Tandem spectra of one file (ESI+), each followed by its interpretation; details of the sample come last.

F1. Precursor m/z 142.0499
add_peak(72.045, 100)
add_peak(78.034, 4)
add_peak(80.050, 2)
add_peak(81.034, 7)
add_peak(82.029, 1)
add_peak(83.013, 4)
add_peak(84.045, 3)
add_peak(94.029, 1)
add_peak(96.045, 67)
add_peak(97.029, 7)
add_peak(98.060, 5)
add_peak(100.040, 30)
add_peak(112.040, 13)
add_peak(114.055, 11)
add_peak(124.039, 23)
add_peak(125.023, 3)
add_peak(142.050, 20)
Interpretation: Composition C6H8NO3+; not identified further. RT = 229 s.
Assigned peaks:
- m/z 72.045 C3H6NO+ (C3H2O2 lost)
- m/z 78.034 C5H4N+ (CH2O2 + H2O lost)
- m/z 81.034 C5H5O+ (CH3NO2 lost)
- m/z 83.013 C4H3O2+ (C2H5NO lost)
- m/z 96.045 C5H6NO+ (CH2O2 lost)
- m/z 97.029 C5H5O2+ (CH3NO lost)
- m/z 98.060 C5H8NO+ (CO2 lost)
- m/z 100.040 C4H6NO2+ (C2H2O lost)
- m/z 112.040 C5H6NO2+ (CH2O lost)
- m/z 114.055 C5H8NO2+ (CO lost)
- m/z 124.039 C6H6NO2+ (H2O lost)
- m/z 142.050 C6H8NO3+ (precursor)

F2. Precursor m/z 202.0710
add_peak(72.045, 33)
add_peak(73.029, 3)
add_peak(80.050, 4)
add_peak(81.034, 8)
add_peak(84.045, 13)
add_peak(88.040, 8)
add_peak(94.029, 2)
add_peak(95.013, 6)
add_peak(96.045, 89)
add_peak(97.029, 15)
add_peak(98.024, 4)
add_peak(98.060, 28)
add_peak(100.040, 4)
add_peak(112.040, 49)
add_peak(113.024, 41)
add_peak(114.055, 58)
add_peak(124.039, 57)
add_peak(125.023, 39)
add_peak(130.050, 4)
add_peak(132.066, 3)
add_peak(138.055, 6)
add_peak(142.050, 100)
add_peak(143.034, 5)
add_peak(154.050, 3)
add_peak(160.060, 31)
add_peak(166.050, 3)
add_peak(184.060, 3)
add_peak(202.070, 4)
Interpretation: Composition C8H12NO5+; not identified further. RT = 199 s.
Possible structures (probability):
- CC(=O)NC1C(=O)OC(CO)C(O)C1O as [M+H-H2O]+, p=17%
- CC(=O)NC1=CC(O)C(CO)OC1=O as [M+H]+, p=12%
- CC(=O)NC1C2OCC(O2)C2OC12O as [M+H]+, p=5%
- something else, p=66%
Assigned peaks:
- m/z 72.045 C3H6NO+
- m/z 81.034 C5H5O+
- m/z 84.045 C4H6NO+
- m/z 88.040 C3H6NO2+
- m/z 95.013 C5H3O2+
- m/z 96.045 C5H6NO+
- m/z 97.029 C5H5O2+
- m/z 98.060 C5H8NO+
- m/z 112.040 C5H6NO2+ (C3H6O3 lost)
- m/z 113.024 C5H5O3+ (C3H7NO2 lost)
- m/z 114.055 C5H8NO2+ (C3H4O3 lost)
- m/z 124.039 C6H6NO2+ (C2H6O3 lost)
- m/z 125.023 C6H5O3+ (C2H7NO2 lost)
- m/z 138.055 C7H8NO2+ (CH2O2 + H2O lost)
- m/z 142.050 C6H8NO3+ (C2H4O2 lost)
- m/z 143.034 C6H7O4+ (C2H5NO lost)
- m/z 160.060 C6H10NO4+ (C2H2O lost)
- m/z 202.070 C8H12NO5+ (precursor)

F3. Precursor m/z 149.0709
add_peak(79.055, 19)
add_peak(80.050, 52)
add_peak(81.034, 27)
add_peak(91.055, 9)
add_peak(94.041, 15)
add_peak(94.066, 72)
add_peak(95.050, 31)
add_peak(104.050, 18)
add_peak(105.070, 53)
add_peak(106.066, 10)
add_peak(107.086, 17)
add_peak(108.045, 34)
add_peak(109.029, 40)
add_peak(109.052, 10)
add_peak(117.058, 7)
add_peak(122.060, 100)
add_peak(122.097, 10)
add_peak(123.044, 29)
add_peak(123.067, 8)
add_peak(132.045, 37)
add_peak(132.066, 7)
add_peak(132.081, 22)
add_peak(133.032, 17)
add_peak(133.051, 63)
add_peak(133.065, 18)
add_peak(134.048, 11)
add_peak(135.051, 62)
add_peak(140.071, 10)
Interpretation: Composition C8H9N2O+; not identified further. RT = 213 s.
Assigned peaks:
- m/z 79.055 C6H7+ (C2H2N2O lost)
- m/z 80.050 C5H6N+ (C3H3NO lost)
- m/z 81.034 C5H5O+ (C3H4N2 lost)
- m/z 91.055 C7H7+ (CH2N2O lost)
- m/z 94.041 C6H6O+•
- m/z 94.066 C6H8N+ (C2HNO lost)
- m/z 95.050 C6H7O+ (C2H2N2 lost)
- m/z 104.050 C7H6N+ (CH3NO lost)
- m/z 106.066 C7H8N+ (HNCO lost)
- m/z 108.045 C6H6NO+ (C2H3N lost)
- m/z 122.060 C7H8NO+ (HCN lost)
- m/z 132.045 C8H6NO+ (NH3 lost)
- m/z 134.048 C7H6N2O+•

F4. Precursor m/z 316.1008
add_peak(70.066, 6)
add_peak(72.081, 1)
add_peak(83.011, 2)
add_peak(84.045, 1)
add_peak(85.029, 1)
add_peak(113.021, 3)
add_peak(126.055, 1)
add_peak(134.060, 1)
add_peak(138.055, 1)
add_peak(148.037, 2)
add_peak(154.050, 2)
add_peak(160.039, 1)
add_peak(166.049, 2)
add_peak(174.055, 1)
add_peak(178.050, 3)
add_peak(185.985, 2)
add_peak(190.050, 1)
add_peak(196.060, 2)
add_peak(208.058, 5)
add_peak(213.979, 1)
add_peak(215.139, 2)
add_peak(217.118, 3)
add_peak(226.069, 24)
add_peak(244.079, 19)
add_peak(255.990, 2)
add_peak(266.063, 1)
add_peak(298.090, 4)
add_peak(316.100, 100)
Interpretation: [M+Na]+ of C11H19NO8. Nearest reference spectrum N-Acetylmuramic Acid, CC(O)=NC1C(O)OC(CO)C(O)C1OC(C)C(=O)O; the fit is partial, so an isomer is as likely. RT = 209 s.
Assigned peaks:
- m/z 83.011 C2H4NaO2+
- m/z 84.045 C4H6NO+
- m/z 113.021 C3H6NaO3+
- m/z 126.055 C6H8NO2+
- m/z 138.055 C7H8NO2+
- m/z 148.037 C6H7NNaO2+
- m/z 166.049 C8H8NO3+
- m/z 208.058 C8H11NNaO4+
- m/z 226.069 C8H13NNaO5+ (C3H6O3 lost)
- m/z 244.079 C8H15NNaO6+ (C3H4O2 lost)
- m/z 298.090 C11H17NNaO7+ (H2O lost)
- m/z 316.100 C11H19NNaO8+ (precursor)

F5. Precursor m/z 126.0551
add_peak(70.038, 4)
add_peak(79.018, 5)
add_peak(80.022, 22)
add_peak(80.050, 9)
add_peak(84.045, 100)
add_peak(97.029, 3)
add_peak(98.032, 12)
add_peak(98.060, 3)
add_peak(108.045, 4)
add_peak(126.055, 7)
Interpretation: Composition C6H8NO2+; not identified further. RT = 213 s.
Assigned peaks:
- m/z 79.018 C5H3O+ (CH5NO lost)
- m/z 80.050 C5H6N+ (CH2O2 lost)
- m/z 84.045 C4H6NO+ (C2H2O lost)
- m/z 126.055 C6H8NO2+ (precursor)

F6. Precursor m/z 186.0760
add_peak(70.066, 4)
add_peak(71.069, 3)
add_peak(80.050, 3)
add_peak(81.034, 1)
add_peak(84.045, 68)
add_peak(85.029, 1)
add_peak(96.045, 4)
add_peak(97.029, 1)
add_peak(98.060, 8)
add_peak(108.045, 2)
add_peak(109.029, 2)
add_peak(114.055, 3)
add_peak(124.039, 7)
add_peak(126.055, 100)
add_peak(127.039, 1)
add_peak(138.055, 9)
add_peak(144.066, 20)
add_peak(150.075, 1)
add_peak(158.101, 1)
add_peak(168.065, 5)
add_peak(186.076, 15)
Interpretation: Composition C8H12NO4+; not identified further. RT = 178 s.
Assigned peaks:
- m/z 70.066 C4H8N+
- m/z 84.045 C4H6NO+
- m/z 96.045 C5H6NO+ (C3H6O3 lost)
- m/z 98.060 C5H8NO+ (C3H4O3 lost)
- m/z 124.039 C6H6NO2+ (C2H6O2 lost)
- m/z 126.055 C6H8NO2+ (C2H4O2 lost)
- m/z 138.055 C7H8NO2+ (CH4O2 lost)
- m/z 144.066 C6H10NO3+ (C2H2O lost)
- m/z 168.065 C8H10NO3+ (H2O lost)
- m/z 186.076 C8H12NO4+ (precursor)

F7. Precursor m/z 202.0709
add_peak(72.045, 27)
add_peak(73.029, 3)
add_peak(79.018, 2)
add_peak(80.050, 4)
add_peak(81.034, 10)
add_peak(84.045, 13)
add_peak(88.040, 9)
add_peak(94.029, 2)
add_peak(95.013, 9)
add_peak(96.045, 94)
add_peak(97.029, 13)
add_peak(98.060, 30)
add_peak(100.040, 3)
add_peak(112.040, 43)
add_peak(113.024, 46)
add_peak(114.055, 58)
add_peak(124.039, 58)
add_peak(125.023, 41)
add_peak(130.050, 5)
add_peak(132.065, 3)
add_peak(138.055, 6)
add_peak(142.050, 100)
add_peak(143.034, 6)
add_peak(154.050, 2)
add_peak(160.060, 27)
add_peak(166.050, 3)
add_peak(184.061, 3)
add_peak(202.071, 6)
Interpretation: Composition C8H12NO5+; not identified further. RT = 231 s.
Possible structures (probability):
- CC(=O)NC1C(=O)OC(CO)C(O)C1O as [M+H-H2O]+, p=17%
- CC(=O)NC1=CC(O)C(CO)OC1=O as [M+H]+, p=12%
- CC(=O)NC1C2OCC(O2)C2OC12O as [M+H]+, p=5%
- something else, p=66%
Assigned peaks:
- m/z 72.045 C3H6NO+
- m/z 81.034 C5H5O+
- m/z 84.045 C4H6NO+
- m/z 88.040 C3H6NO2+
- m/z 95.013 C5H3O2+
- m/z 96.045 C5H6NO+
- m/z 97.029 C5H5O2+
- m/z 98.060 C5H8NO+
- m/z 112.040 C5H6NO2+ (C3H6O3 lost)
- m/z 113.024 C5H5O3+ (C3H7NO2 lost)
- m/z 114.055 C5H8NO2+ (C3H4O3 lost)
- m/z 124.039 C6H6NO2+ (C2H6O3 lost)
- m/z 125.023 C6H5O3+ (C2H7NO2 lost)
- m/z 130.050 C5H8NO3+ (C3H4O2 lost)
- m/z 138.055 C7H8NO2+ (CH2O2 + H2O lost)
- m/z 142.050 C6H8NO3+ (C2H4O2 lost)
- m/z 143.034 C6H7O4+ (C2H5NO lost)
- m/z 160.060 C6H10NO4+ (C2H2O lost)
- m/z 202.071 C8H12NO5+ (precursor)

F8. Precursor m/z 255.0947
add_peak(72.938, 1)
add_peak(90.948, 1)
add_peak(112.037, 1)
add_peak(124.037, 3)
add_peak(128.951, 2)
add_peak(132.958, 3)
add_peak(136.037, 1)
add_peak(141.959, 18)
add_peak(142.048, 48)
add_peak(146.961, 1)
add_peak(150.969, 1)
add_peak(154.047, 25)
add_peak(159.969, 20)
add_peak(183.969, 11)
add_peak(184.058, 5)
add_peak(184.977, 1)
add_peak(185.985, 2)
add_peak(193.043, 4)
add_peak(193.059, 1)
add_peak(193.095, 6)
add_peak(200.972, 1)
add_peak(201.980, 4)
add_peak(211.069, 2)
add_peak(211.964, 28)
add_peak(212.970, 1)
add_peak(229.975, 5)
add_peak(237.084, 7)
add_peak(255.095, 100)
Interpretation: Unknown. RT = 218 s

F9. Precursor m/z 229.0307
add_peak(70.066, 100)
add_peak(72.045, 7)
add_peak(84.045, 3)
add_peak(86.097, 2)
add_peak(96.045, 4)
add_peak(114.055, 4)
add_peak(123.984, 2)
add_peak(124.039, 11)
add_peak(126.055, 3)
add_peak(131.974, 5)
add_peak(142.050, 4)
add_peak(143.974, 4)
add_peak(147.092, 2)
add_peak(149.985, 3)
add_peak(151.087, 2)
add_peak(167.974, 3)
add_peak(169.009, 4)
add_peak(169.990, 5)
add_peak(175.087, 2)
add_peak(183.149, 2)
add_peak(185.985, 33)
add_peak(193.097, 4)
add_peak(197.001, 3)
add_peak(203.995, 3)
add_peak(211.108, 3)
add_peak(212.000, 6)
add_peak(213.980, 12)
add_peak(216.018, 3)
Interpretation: Unknown. RT = 210 s

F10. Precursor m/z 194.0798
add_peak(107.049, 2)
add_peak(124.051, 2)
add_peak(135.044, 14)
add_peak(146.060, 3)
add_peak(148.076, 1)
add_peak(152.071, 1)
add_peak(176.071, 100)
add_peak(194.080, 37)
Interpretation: No confident match or formula. RT = 239 s

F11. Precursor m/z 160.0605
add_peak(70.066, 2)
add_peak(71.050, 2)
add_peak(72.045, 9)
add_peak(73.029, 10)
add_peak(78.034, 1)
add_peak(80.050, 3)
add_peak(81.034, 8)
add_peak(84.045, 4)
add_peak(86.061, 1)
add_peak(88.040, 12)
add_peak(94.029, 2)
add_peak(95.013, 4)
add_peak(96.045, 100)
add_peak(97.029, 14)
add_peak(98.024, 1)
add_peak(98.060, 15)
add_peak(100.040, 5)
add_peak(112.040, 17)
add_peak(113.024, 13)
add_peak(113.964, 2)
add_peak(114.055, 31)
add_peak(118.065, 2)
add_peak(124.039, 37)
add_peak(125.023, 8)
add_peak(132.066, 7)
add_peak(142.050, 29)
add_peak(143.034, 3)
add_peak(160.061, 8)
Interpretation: Composition C6H10NO4+; not identified further. RT = 242 s.
Assigned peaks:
- m/z 72.045 C3H6NO+ (C3H4O3 lost)
- m/z 73.029 C3H5O2+ (C3H5NO2 lost)
- m/z 81.034 C5H5O+ (CH5NO3 lost)
- m/z 88.040 C3H6NO2+ (C3H4O2 lost)
- m/z 96.045 C5H6NO+ (CH2O2 + H2O lost)
- m/z 97.029 C5H5O2+ (CH5NO2 lost)
- m/z 98.060 C5H8NO+ (CH2O3 lost)
- m/z 100.040 C4H6NO2+ (C2H4O2 lost)
- m/z 112.040 C5H6NO2+ (CH4O2 lost)
- m/z 113.024 C5H5O3+ (CH5NO lost)
- m/z 114.055 C5H8NO2+ (CH2O2 lost)
- m/z 124.039 C6H6NO2+ (2 H2O lost)
- m/z 125.023 C6H5O3+ (H2O + NH3 lost)
- m/z 132.066 C5H10NO3+ (CO lost)
- m/z 142.050 C6H8NO3+ (H2O lost)
- m/z 160.061 C6H10NO4+ (precursor)

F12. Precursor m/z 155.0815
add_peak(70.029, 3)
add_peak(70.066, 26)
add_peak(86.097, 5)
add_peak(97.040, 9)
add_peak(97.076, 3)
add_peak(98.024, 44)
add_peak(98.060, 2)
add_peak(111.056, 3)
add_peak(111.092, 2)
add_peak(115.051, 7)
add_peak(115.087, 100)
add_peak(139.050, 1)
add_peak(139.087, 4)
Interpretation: Composition C7H11N2O2+; not identified further. RT = 195 s.
Assigned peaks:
- m/z 70.066 C4H8N+ (C3H3NO2 lost)
- m/z 97.040 C4H5N2O+ (C3H6O lost)
- m/z 98.024 C4H4NO2+ (C3H7N lost)
- m/z 115.051 C4H7N2O2+ (C3H4 lost)

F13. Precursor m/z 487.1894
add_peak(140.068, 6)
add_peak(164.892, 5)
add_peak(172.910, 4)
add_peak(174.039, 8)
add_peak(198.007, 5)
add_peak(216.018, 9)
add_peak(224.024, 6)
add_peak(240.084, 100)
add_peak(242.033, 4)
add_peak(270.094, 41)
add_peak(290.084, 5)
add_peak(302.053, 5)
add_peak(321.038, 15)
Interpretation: No confident match or formula. RT = 243 s

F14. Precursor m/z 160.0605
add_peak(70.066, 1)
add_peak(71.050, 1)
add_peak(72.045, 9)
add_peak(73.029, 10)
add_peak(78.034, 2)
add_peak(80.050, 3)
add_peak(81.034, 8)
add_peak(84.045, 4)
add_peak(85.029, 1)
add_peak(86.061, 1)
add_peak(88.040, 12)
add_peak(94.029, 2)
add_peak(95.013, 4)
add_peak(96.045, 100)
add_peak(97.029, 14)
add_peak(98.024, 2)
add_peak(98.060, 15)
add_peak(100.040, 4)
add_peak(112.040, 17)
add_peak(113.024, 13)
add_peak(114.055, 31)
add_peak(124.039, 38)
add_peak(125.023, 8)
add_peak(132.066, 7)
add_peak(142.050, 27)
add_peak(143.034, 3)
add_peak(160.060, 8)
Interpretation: Composition C6H10NO4+; not identified further. RT = 218 s.
Assigned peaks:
- m/z 72.045 C3H6NO+ (C3H4O3 lost)
- m/z 73.029 C3H5O2+ (C3H5NO2 lost)
- m/z 81.034 C5H5O+ (CH5NO3 lost)
- m/z 84.045 C4H6NO+ (C2H4O3 lost)
- m/z 88.040 C3H6NO2+ (C3H4O2 lost)
- m/z 95.013 C5H3O2+ (CH7NO2 lost)
- m/z 96.045 C5H6NO+ (CH2O2 + H2O lost)
- m/z 97.029 C5H5O2+ (CH5NO2 lost)
- m/z 98.060 C5H8NO+ (CH2O3 lost)
- m/z 100.040 C4H6NO2+ (C2H4O2 lost)
- m/z 112.040 C5H6NO2+ (CH4O2 lost)
- m/z 113.024 C5H5O3+ (CH5NO lost)
- m/z 114.055 C5H8NO2+ (CH2O2 lost)
- m/z 124.039 C6H6NO2+ (2 H2O lost)
- m/z 125.023 C6H5O3+ (H2O + NH3 lost)
- m/z 132.066 C5H10NO3+ (CO lost)
- m/z 142.050 C6H8NO3+ (H2O lost)
- m/z 160.060 C6H10NO4+ (precursor)

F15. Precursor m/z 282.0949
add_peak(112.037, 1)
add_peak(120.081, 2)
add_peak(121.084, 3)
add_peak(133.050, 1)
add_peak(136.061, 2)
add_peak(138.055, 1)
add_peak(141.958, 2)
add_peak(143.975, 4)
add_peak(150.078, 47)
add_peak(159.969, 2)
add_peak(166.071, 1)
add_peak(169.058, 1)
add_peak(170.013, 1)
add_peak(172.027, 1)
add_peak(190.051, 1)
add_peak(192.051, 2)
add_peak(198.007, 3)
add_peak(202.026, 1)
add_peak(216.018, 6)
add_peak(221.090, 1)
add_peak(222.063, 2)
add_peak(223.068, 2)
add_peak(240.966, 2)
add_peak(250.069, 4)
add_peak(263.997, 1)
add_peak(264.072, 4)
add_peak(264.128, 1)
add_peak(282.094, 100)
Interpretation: Unassigned. RT = 196 s

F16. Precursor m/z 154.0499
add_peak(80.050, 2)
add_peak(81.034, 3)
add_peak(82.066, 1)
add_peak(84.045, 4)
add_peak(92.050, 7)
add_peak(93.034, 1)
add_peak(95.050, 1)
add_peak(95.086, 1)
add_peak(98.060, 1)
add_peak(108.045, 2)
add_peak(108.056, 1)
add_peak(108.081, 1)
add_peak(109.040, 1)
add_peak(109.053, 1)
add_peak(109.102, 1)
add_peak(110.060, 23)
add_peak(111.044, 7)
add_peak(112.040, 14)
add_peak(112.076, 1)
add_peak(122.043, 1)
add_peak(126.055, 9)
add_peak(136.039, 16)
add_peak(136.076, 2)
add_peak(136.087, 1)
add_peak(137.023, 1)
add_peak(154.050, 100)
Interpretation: [M+H]+ of C7H7NO3. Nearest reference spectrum 3-amino-5-hydroxybenzoic acid, Nc1cc(O)cc(C(=O)O)c1; the fit is partial, so an isomer is as likely. RT = 190 s.
Assigned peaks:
- m/z 80.050 C5H6N+ (C2H2O3 lost)
- m/z 81.034 C5H5O+ (C2H3NO2 lost)
- m/z 82.066 C5H8N+ (C2O3 lost)
- m/z 92.050 C6H6N+ (CH2O3 lost)
- m/z 93.034 C6H5O+ (CH3NO2 lost)
- m/z 108.045 C6H6NO+ (CH2O2 lost)
- m/z 110.060 C6H8NO+ (CO2 lost)
- m/z 111.044 C6H7O2+ (HNCO lost)
- m/z 126.055 C6H8NO2+ (CO lost)
- m/z 136.039 C7H6NO2+ (H2O lost)
- m/z 137.023 C7H5O3+ (NH3 lost)
- m/z 154.050 C7H8NO3+ (precursor)

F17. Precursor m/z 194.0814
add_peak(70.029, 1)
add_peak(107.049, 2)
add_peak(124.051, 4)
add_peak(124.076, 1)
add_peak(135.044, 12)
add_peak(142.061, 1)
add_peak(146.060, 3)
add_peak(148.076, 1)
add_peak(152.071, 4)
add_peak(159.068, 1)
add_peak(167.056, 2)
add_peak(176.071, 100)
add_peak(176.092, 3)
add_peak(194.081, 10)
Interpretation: Composition C10H12NO3+; not identified further. RT = 229 s.
Assigned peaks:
- m/z 135.044 C8H7O2+ (C2H5NO lost)
- m/z 152.071 C8H10NO2+ (C2H2O lost)
- m/z 176.071 C10H10NO2+ (H2O lost)
- m/z 194.081 C10H12NO3+ (precursor)

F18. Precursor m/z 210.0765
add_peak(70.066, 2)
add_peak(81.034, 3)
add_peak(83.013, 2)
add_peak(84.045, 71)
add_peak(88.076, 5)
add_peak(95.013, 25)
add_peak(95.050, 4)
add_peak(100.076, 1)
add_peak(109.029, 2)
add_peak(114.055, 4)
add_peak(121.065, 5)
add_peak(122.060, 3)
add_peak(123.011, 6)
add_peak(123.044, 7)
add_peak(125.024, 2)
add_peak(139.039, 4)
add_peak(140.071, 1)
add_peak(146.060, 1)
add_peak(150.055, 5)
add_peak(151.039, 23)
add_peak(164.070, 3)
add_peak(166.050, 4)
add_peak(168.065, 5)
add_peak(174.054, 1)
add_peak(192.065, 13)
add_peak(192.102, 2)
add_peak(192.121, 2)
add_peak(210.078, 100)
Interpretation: No confident match or formula. RT = 226 s

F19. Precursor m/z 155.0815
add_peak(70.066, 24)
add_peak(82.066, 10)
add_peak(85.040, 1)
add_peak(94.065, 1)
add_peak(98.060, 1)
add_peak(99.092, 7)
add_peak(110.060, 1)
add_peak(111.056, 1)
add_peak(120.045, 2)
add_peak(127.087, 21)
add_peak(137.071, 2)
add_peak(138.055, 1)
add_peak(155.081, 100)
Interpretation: [M+H]+ of C7H10N2O2: Cyclo-prolylglycine, O=C1NCC(=O)N2CCCC12, or an isomer much like it. RT = 188 s.
Possible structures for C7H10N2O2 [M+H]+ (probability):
- Cyclo-prolylglycine, O=C1NCC(=O)N2CCCC12, p=91%
- something else, p=9%
Assigned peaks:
- m/z 70.066 C4H8N+ (C3H3NO2 lost)
- m/z 82.066 C5H8N+ (C2H3NO2 lost)
- m/z 85.040 C3H5N2O+ (C4H6O lost)
- m/z 98.060 C5H8NO+ (C2H3NO lost)
- m/z 99.092 C5H11N2+ (C2O2 lost)
- m/z 120.045 C7H6NO+ (H2O + NH3 lost)
- m/z 127.087 C6H11N2O+ (CO lost)
- m/z 137.071 C7H9N2O+ (H2O lost)
- m/z 155.081 C7H11N2O2+ (precursor)

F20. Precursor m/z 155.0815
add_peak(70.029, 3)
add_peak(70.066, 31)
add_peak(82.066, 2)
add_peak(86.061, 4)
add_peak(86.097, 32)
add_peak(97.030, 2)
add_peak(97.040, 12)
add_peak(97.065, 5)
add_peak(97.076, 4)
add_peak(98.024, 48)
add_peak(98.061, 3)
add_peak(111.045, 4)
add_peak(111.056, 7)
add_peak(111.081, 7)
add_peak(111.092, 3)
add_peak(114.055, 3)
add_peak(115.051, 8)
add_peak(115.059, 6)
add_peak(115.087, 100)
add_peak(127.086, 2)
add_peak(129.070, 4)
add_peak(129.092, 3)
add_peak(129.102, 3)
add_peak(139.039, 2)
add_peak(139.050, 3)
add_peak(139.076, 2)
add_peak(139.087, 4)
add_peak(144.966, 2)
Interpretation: Composition C7H11N2O2+; not identified further. Class: Carboxylic acids and derivatives. RT = 204 s.
Assigned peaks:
- m/z 70.066 C4H8N+ (C3H3NO2 lost)
- m/z 86.061 C4H8NO+ (C3H3NO lost)
- m/z 97.040 C4H5N2O+ (C3H6O lost)
- m/z 97.065 C6H9O+ (CH2N2O lost)
- m/z 98.024 C4H4NO2+ (C3H7N lost)
- m/z 111.045 C6H7O2+ (CH4N2 lost)
- m/z 111.056 C5H7N2O+ (C2H4O lost)
- m/z 115.051 C4H7N2O2+ (C3H4 lost)

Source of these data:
Source: Streptomyces sp. 11-1-2
MS platform: Q Exactive
This injection: medium: yeast extract-malt extract-starch agar; time: 14 days; strain: 11-1-2; material: agar culture ethyl acetate extract; genotype: wild type
Dataset: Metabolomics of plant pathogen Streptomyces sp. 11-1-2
